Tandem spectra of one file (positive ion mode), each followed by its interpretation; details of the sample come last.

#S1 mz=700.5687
- 264.267 (100) "C18H34N+"
- 265.271 (26)
- 282.277 (14) "C18H36NO+"
- 252.268 (10) "C17H34N+"
- 520.511 (10)
- 502.492 (6)
- 226.950 (4)
- 682.562 (4)
- 521.517 (3)
- 256.258 (3)
What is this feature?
Lipid: HexCer 18:1;O2/16:0 (C40H77NO8, [M+H]+). It comes off at 8.6 min.

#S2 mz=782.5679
- 184.074 (100) "C12H10NO+"
- 146.981 (63) "C2H5NaO4P+"
- 599.496 (26) "C37H68NaO4+"
- 577.508 (18)
- 723.505 (17)
- 782.570 (13) "C42H82NNaO8P+ precursor"
- 600.485 (9)
- 724.484 (9) "C38H72NNaO8P+ (C4H10 lost)"
- 437.194 (6)
- 725.508 (5)
- 164.992 (4) "C2H7NaO5P+"
- 578.522 (3)
- 599.388 (3)
- 184.010 (3)
Best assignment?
Ion formula C42H82NNaO8P+; adduct and structure open. Confidence 0.97. It comes off at 8.0 min.

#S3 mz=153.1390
- 153.138 (100) "C9H17N2+ precursor"
- 96.081 (11) "C6H10N+ (C3H7N lost)"
- 111.091 (10) "C6H11N2+ (C3H6 lost)"
What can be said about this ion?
Ion formula C9H17N2+; adduct and structure open. Confidence 0.92. It comes off at 11.7 min.

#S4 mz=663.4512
- 495.263 (100) "C30H40O4P+"
- 551.326 (51) "C34H48O4P+"
- 439.199 (38) "C26H32O4P+"
- 496.268 (30)
- 607.388 (20) "C38H56O4P+ (C4H8 lost)"
- 552.326 (18)
- 440.202 (11)
- 383.138 (10) "C22H24O4P+"
- 608.392 (9)
- 663.456 (6) "C42H64O4P+ precursor"
- 497.275 (4)
- 553.300 (3)
Best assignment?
Level 2: Tris(2,4-di-tert-butylphenyl)phosphate | C42H63O4P | [M+H]+ | CC(C)(C)c1ccc(OP(=O)(Oc2ccc(C(C)(C)C)cc2C(C)(C)C)Oc2ccc(C(C)(C)C)cc2C(C)(C)C)c(C(C)(C)C)c1. It comes off at 9.8 min.

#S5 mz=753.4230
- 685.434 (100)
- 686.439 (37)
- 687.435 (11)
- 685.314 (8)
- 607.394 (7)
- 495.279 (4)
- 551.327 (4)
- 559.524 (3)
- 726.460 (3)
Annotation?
Unknown. It comes off at 9.8 min.

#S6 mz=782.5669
- 146.981 (100) "C2H5NaO4P+"
- 184.074 (49)
- 599.501 (42) "C39H67O4+"
- 782.564 (26) "C42H82NNaO8P+ precursor"
- 723.491 (26) "C39H73NaO8P+ (C3H9N lost)"
- 577.518 (25) "C37H69O4+"
- 600.498 (18)
- 724.492 (16)
- 578.523 (13)
- 164.994 (7)
- 601.508 (6)
- 265.240 (4)
- 725.485 (4)
- 467.254 (3)
Annotation?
C42H82NNaO8P+; most likely C42H82NO8P as [M+Na]+. No structure assigned. Likely class: Glycerophospholipids. Confidence 0.95. It comes off at 7.6 min.

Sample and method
Source given for the study: animalia
Acquired on: maXis
Preparation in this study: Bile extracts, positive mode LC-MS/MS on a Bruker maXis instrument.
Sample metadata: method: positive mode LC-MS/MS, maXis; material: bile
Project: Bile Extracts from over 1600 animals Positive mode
Keywords: Bile Acids, Animals, Bile Salts
